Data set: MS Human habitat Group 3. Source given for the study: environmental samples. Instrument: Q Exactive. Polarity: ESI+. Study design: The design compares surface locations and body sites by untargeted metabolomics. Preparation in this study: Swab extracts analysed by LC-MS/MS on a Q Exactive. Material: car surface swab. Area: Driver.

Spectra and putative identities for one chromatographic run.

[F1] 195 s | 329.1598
79.0549:83[C6H7+] 81.0341:85[C5H5O+] 81.0705:378[C6H9+] 85.0290:87[C4H5O2+] 91.0547:31 93.0340:42[C6H5O+] 93.0704:200[C7H9+] 95.0860:58[C7H11+] 97.0288:34 99.0446:52[C5H7O2+] 105.0703:30 107.0859:40[C8H11+] 109.0288:66[C6H5O2+] 111.0444:96[C6H7O2+] 121.1014:290[C9H13+] 122.1046:37 123.0806:31 125.0599:44[C7H9O2+] 127.0391:46[C6H7O3+] 131.0855:36 137.0596:34 139.1134:37 149.0961:999[C10H13O+] 150.0994:124 167.1066:178[C10H15O2+] 293.1382:169[C16H21O5+] 294.1421:41 311.1492:64[C16H23O6+]
What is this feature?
Ion formula C16H25O7+; adduct and structure open.

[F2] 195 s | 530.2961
79.0550:43[C6H7+] 81.0342:35[C5H5O+] 81.0705:262[C6H9+] 87.0447:28 89.0603:55 93.0704:111[C7H9+] 95.0860:21[C7H11+] 97.0289:48[C5H5O2+] 99.0445:24[C5H7O2+] 109.0288:39[C6H5O2+] 111.0445:54[C6H7O2+] 121.1014:174[C9H13+] 127.0392:42[C6H7O3+] 133.0862:37 139.1118:31[C9H15O+] 145.0496:23[C6H9O4+] 149.0962:999[C10H13O+] 150.0995:114 167.1067:485[C10H15O2+] 168.1101:49 237.0761:25[C12H13O5+] 293.1382:224[C16H21O5+] 294.1415:50 311.1487:343[C16H23O6+] 312.1517:63 329.1595:193[C16H25O7+] 330.1638:38 447.3467:22
What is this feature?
Tentative: Cuniloside (C26H40O10, [M+NH4]+), CC(C)(O)C1CC=C(C(=O)OCC2OC(OC(=O)C3=CCC(C(C)(C)O)CC3)C(O)C(O)C2O)CC1, or a close isomer.

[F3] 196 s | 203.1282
79.0548:84[C6H7+] 81.0705:291[C6H9+] 83.0497:91[C5H7O+] 93.0703:248[C7H9+] 95.0860:163[C7H11+] 97.0652:176[C6H9O+] 97.1016:260[C7H13+] 105.0703:51[C8H9+] 107.0859:87[C8H11+] 111.1171:155[C8H15+] 119.0857:43[C9H11+] 121.1014:747[C9H13+] 122.1047:84 125.0539:44 131.0855:90[C10H11+] 139.1117:999[C9H15O+] 140.1151:107 145.0637:92 145.1012:99 149.0962:97[C10H13O+] 153.0671:68 154.0750:88 159.0809:41 159.1169:44 173.0601:56 174.0907:234 185.1172:66[C10H17O3+] 203.1282:496[precursor]
Annotation?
Likely formula C10H18O4 ([M+H]+, ion C10H19O4+).
Possible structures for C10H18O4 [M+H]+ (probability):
- 0.39 Sebacic acid, O=C(O)CCCCCCCCC(=O)O
- 0.61 not listed

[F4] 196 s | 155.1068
79.0548:42[C6H7+] 81.0341:104[C5H5O+] 81.0705:121[C6H9+] 83.0497:34 85.0290:289[C4H5O2+] 85.0654:29 90.9482:28 91.0547:87[C7H7+] 93.0704:214[C7H9+] 95.0497:142[C6H7O+] 95.0860:999[C7H11+] 96.0893:104 97.0652:56[C6H9O+] 99.0445:106[C5H7O2+] 99.0809:170[C6H11O+] 101.0601:39 107.0860:25 109.0651:49[C7H9O+] 109.1015:678[C8H13+] 110.1049:79 111.0807:34 113.0601:73[C6H9O2+] 113.9640:128 119.0858:135[C9H11+] 127.1119:119[C8H15O+] 131.9744:63 137.0962:164[C9H13O+] 155.1066:137[precursor]
Best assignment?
Ion formula C9H15O2+; adduct and structure open.

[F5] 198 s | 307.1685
81.0705:34 91.0547:32 93.0703:34 95.0496:37 95.0861:34 99.0445:45[C5H7O2+] 101.0602:58[C5H9O2+] 107.0495:999[C7H7O+] 107.0859:40[C8H11+] 108.0528:88 109.0652:40 121.0650:68[C8H9O+] 123.0806:37 131.0493:763[C9H7O+] 132.0526:87 133.0649:249[C9H9O+] 135.0805:37 147.0804:156[C10H11O+] 159.0804:206[C11H11O+] 161.0961:33 171.0805:39 173.0961:365[C12H13O+] 174.0997:62 187.1117:324[C13H15O+] 188.1151:59 189.1275:76[C13H17O+] 213.1274:184[C15H17O+] 307.1686:257[precursor]
Annotation?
Ion formula C21H23O2+; adduct and structure open.

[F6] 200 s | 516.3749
75.0447:619[C3H7O2+] 85.0653:31 91.0395:75[C3H7O3+] 97.0652:199[C6H9O+] 99.0809:268[C6H11O+] 101.0965:29 113.0600:303[C6H9O2+] 115.0756:814[C6H11O2+] 116.0790:67 117.0913:502[C6H13O2+] 118.0947:39 131.0704:49[C6H11O3+] 133.0860:999 134.0893:71 173.1172:681[C9H17O3+] 174.1207:80 175.1331:117[C9H19O3+] 191.1277:576[C9H19O4+] 192.1310:63 231.1588:73[C12H23O4+] 249.1694:275[C12H25O5+] 250.1727:40 307.2113:153 308.2152:33 365.2527:60 447.3466:32 499.3476:244[C24H51O10+] 500.3499:97
Best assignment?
Likely formula C24H50O10 ([M+NH4]+, ion C24H54NO10+).

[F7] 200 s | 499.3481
75.0447:734[C3H7O2+] 76.0481:26 85.0653:36 91.0395:80[C3H7O3+] 97.0653:255[C6H9O+] 99.0809:298[C6H11O+] 100.0844:26 101.0966:24 113.0600:356[C6H9O2+] 115.0756:879[C6H11O2+] 116.0789:58 117.0913:520[C6H13O2+] 118.0944:29 131.0703:34 133.0860:999 134.0892:68 173.1173:606[C9H17O3+] 174.1207:71 175.1330:106[C9H19O3+] 191.1277:425[C9H19O4+] 192.1313:51 231.1587:56[C12H23O4+] 249.1693:148[C12H25O5+] 250.1728:30 307.2111:74[C15H31O6+] 365.2542:25 447.3457:48 499.3485:28[precursor]
Which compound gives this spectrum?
Likely formula C24H50O10 ([M+H]+, ion C24H51O10+).

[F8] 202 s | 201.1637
79.0555:70 81.0705:149[C6H9+] 83.0868:65 91.0556:70 93.0712:71 95.0860:158[C7H11+] 105.0339:147 105.0705:106[C8H9+] 107.0870:73 109.0650:115 109.1027:67 114.1292:72 119.0859:150[C9H11+] 121.1027:85 129.0715:103 131.0857:147[C10H11+] 133.1027:77 139.1136:57 143.0856:102[C11H11+] 145.1012:311[C11H13+] 147.1189:80 157.1011:146[C12H13+] 159.0821:62 159.1169:999[C12H15+] 160.1200:159 173.1348:98 182.0909:66 201.1637:848[precursor]
Annotation?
Ion formula C15H21+; adduct and structure open.

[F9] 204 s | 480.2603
81.0705:45 85.0290:88[C4H5O2+] 89.0603:71 93.0705:53 95.0495:45 95.0861:47 97.0651:48 99.0446:51 107.0495:999[C7H7O+] 107.0861:48 108.0528:95 109.0654:40 114.0919:40 115.0756:69 121.0651:39[C8H9O+] 123.0806:47 123.1170:43 125.0965:52 133.0647:67[C9H9O+] 133.0861:52 137.0597:135 147.0803:91[C10H11O+] 153.0912:39 159.1168:69 189.1272:246[C13H17O+] 190.1307:39 283.1691:462[C19H23O2+] 284.1723:126
Which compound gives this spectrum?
Formula C25H34O8, ion [M+NH4]+. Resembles 2-[1,7-bis(4-hydroxyphenyl)heptan-3-yloxy]-6-(hydroxymethyl)oxane-3,4,5-triol (OCC1OC(OC(CCCCc2ccc(O)cc2)CCc2ccc(O)cc2)C(O)C(O)C1O) but not peak for peak; possibly an isomer. (Diarylheptanoids)

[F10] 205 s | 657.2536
85.0297:19 89.0604:45 95.0504:16 107.0495:151[C7H7O+] 108.0538:14 131.0495:32[C9H7O+] 133.0649:123[C9H9O+] 133.0858:27 137.0596:21 140.0484:17 149.0598:81[C9H9O2+] 155.0703:32 157.0650:56[C11H9O+] 167.0704:23[C9H11O3+] 173.0597:21[C11H9O2+] 175.0778:19 177.0931:14 181.0495:999[C9H9O4+] 182.0530:101 184.0761:18 199.0626:43 215.0739:15 283.0859:22 325.0920:21[C15H17O8+] 343.1018:30 447.3549:14 521.3295:90 522.3331:32
Annotation?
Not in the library, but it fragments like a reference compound (O=C(CCc1ccc(O)cc1)CC(CCc1ccc(O)cc1)OC1OC(COC(=O)C=Cc2ccc(O)cc2)C(O)C(O)C1O) offset by +34.0055 = +H2O2. Formula C34H40O13, [M+H]+. Most simply two hydroxyls across a double bond, position undetermined. The formula is firmer than the structure.

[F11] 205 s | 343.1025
81.0704:55[C6H9+] 85.0290:51[C4H5O2+] 89.0603:77[C4H9O2+] 93.0703:45[C7H9+] 95.0497:43[C6H7O+] 95.0860:64[C7H11+] 97.0654:48[C6H9O+] 99.0445:65[C5H7O2+] 105.0703:37 107.0860:58[C8H11+] 109.0650:44[C7H9O+] 109.1016:36 111.0807:42[C7H11O+] 119.0857:48[C9H11+] 121.1012:37 123.0806:51[C8H11O+] 125.0963:50[C8H13O+] 137.0599:45[C8H9O2+] 140.0468:66 155.0706:69[C8H11O3+] 163.0750:58[C10H11O2+] 165.0904:47[C10H13O2+] 181.0495:999[C9H9O4+] 182.0531:132 183.1016:54[C10H15O3+] 199.0585:37 301.1619:58 313.1074:39
Best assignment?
Best ion formula, uncertain: C15H19O9+.

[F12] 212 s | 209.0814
81.0705:165[C6H9+] 91.0548:246[C7H7+] 93.0339:192[C6H5O+] 93.0703:299[C7H9+] 95.0496:240[C6H7O+] 99.0445:379[C5H7O2+] 106.0417:420[C7H6O+•] 107.0498:190[C7H7O+] 107.0859:203[C8H11+] 109.0651:178[C7H9O+] 119.0858:194[C9H11+] 121.0650:540[C8H9O+] 121.1013:174[C9H13+] 125.0599:190[C7H9O2+] 131.0856:209[C10H11+] 133.1012:276 135.1168:383 145.1012:282 149.0597:999[C9H9O2+] 149.0959:184 153.0909:245[C9H13O2+] 155.0854:365 163.1116:186 173.0961:524 175.1481:195 177.0546:344[C10H9O3+] 181.0858:167[C10H13O3+] 191.1066:613
What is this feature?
Ion formula C11H13O4+; adduct and structure open.

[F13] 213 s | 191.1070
81.0705:86[C6H9+] 91.0547:146[C7H7+] 93.0704:215[C7H9+] 95.0496:159[C6H7O+] 105.0703:242[C8H9+] 107.0494:133[C7H7O+] 107.0859:278[C8H11+] 109.0651:88[C7H9O+] 117.0702:109[C9H9+] 119.0858:213[C9H11+] 129.0701:115[C10H9+] 131.0856:308[C10H11+] 133.0648:147[C9H9O+] 133.1013:504 135.0808:87[C9H11O+] 135.1169:999[C10H15+] 145.1012:296[C11H13+] 147.0805:94[C10H11O+] 147.1167:102[C11H15+] 149.0961:92[C10H13O+] 155.0855:575[C12H11+] 156.0889:91 161.0597:201[C10H9O2+] 163.1116:115[C11H15O+] 173.0961:813[C12H13O+] 174.0994:140 175.1481:423 191.1066:770[precursor]
Identity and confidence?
Ion formula C12H15O2+; adduct and structure open.

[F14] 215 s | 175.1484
81.0706:155[C6H9+] 83.0868:33 87.0453:32 91.0547:97[C7H7+] 93.0705:84[C7H9+] 95.0496:50 95.0861:122[C7H11+] 105.0703:212[C8H9+] 106.0418:71 107.0859:92[C8H11+] 117.0398:32 117.0700:35[C9H9+] 119.0858:539[C9H11+] 120.0892:45 121.0651:53 121.1025:34 131.0860:95[C10H11+] 133.0663:27 133.1013:574 134.0688:28 134.1047:74 143.0736:34 147.1169:122[C11H15+] 149.0616:54 149.0981:28 157.1013:57 159.1170:39[C12H15+] 175.1482:999[precursor]
Which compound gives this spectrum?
Ion formula C13H19+; adduct and structure open.

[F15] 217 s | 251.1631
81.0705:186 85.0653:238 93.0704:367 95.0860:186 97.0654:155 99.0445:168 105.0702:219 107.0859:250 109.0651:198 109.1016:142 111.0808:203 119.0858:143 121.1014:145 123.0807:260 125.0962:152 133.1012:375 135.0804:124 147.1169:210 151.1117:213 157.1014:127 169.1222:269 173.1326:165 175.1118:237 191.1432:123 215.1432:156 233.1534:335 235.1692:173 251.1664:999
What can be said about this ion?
Not annotated.

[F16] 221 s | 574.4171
75.0447:528[C3H7O2+] 91.0394:62[C3H7O3+] 97.0652:201[C6H9O+] 99.0809:273[C6H11O+] 101.0965:48[C6H13O+] 113.0600:359[C6H9O2+] 115.0757:829[C6H11O2+] 116.0790:60 117.0912:532[C6H13O2+] 118.0946:43 131.0705:45[C6H11O3+] 133.0860:999 134.0894:74 173.1173:661[C9H17O3+] 174.1206:75 175.1330:152[C9H19O3+] 191.1277:630[C9H19O4+] 192.1311:70 231.1587:91[C12H23O4+] 233.1742:38 249.1695:283[C12H25O5+] 250.1726:51 307.2111:170[C15H31O6+] 308.2153:49 365.2537:80 447.3474:37 557.3892:147[C27H57O11+] 558.3931:67
Annotation?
Likely formula C27H56O11 ([M+NH4]+, ion C27H60NO11+).

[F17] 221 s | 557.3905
75.0447:723[C3H7O2+] 81.0703:36 85.0654:44[C5H9O+] 87.0446:37 89.0602:54[C4H9O2+] 91.0395:76[C3H7O3+] 95.0495:36 97.0653:270[C6H9O+] 99.0809:349[C6H11O+] 101.0964:34 113.0600:365[C6H9O2+] 115.0756:887[C6H11O2+] 116.0789:72 117.0913:584[C6H13O2+] 118.0946:37 125.0961:35 131.0702:39 133.0860:999 134.0893:67 173.1173:582[C9H17O3+] 174.1208:67 175.1330:129[C9H19O3+] 191.1277:420[C9H19O4+] 192.1315:47 231.1585:49[C12H23O4+] 249.1695:156[C12H25O5+] 307.2118:73[C15H31O6+] 447.3470:80
Which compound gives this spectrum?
Likely formula C27H56O11 ([M+H]+, ion C27H57O11+).

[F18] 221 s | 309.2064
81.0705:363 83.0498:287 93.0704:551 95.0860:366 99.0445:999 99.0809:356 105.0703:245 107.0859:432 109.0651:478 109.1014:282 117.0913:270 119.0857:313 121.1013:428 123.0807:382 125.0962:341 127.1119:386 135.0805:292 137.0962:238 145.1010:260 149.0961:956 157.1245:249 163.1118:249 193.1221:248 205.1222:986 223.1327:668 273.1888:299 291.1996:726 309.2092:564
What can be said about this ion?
Unknown.

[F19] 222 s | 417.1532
79.0550:54[C6H7+] 81.0704:63[C6H9+] 93.0703:65[C7H9+] 95.0505:64 95.0860:57[C7H11+] 99.0444:177[C5H7O2+] 105.0703:74[C8H9+] 107.0506:55 107.0860:87[C8H11+] 109.0651:61[C7H9O+] 119.0871:53 123.0806:54[C8H11O+] 125.0964:80[C8H13O+] 131.0492:88[C9H7O+] 135.0806:81[C9H11O+] 149.0600:60[C9H9O2+] 163.0752:83[C10H11O2+] 167.0703:999[C9H11O3+] 168.0739:109 173.0598:210[C11H9O2+] 181.0495:575[C9H9O4+] 182.0534:55 191.0703:338[C11H11O3+] 205.0860:91[C12H13O3+] 233.0806:102[C13H13O4+] 235.0999:71 330.1086:57 387.1437:111[C21H23O7+]
What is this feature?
Ion formula C22H25O8+; adduct and structure open.

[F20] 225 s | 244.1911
79.0549:20 81.0705:92[C6H9+] 83.0861:90[C6H11+] 93.0704:37 95.0860:76[C7H11+] 97.0652:28 97.1016:99[C7H13+] 100.0762:20 107.0859:75[C8H11+] 109.1014:27 111.0808:28 121.1013:50[C9H13+] 124.1121:25 125.0962:79[C8H13O+] 135.1169:18 138.1277:19 163.1480:136[C12H19+] 164.1514:20 173.1325:48[C13H17+] 180.1746:261[C12H22N+] 181.1587:58[C12H21O+] 181.1778:36 183.1743:28 189.1121:50 198.1852:56[C12H24NO+] 208.1694:49[C13H22NO+] 226.1801:999[C13H24NO2+] 227.1834:179
Annotation?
Likely formula C13H25NO3 ([M+H]+, ion C13H26NO3+). Class: Fatty Acyls.
Possible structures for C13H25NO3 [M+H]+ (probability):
- 0.21 13-amino-13-oxotridecanoic acid, NC(=O)CCCCCCCCCCCC(=O)O (in silico)
- 0.79 not listed

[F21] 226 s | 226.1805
79.0547:78[C6H7+] 81.0704:287[C6H9+] 83.0861:233[C6H11+] 93.0703:156[C7H9+] 95.0860:277[C7H11+] 97.0653:84[C6H9O+] 97.1016:244[C7H13+] 107.0859:244[C8H11+] 109.1015:215[C8H13+] 111.0808:83[C7H11O+] 114.0916:117[C6H12NO+] 121.1014:215[C9H13+] 123.0806:92 124.1122:80[C8H14N+] 125.0963:174[C8H13O+] 150.0787:112 151.1116:80 163.1481:334[C12H19+] 167.0703:115 173.1326:112[C13H17+] 180.1746:635[C12H22N+] 181.1612:125 181.1805:96 189.1122:81 198.1850:97 208.1728:83 209.1566:77 226.1800:999[precursor]
Which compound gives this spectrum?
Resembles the [M+H-H2O]+ spectrum of Brassylic acid (O=C(O)CCCCCCCCCCCC(=O)O, m/z 227.1642); the precursor differs by +HN -O. Ion formula C13H24NO2+. The link is tentative. Co-elutes with F20, which gives this ion as a fragment: possibly formed in the source.

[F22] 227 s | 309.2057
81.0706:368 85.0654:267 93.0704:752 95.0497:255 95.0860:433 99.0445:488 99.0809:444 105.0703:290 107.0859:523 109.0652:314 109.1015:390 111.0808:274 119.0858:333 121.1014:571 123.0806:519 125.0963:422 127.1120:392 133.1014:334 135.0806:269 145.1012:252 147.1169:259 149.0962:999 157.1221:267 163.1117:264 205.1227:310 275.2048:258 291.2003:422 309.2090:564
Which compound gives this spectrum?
No annotation.
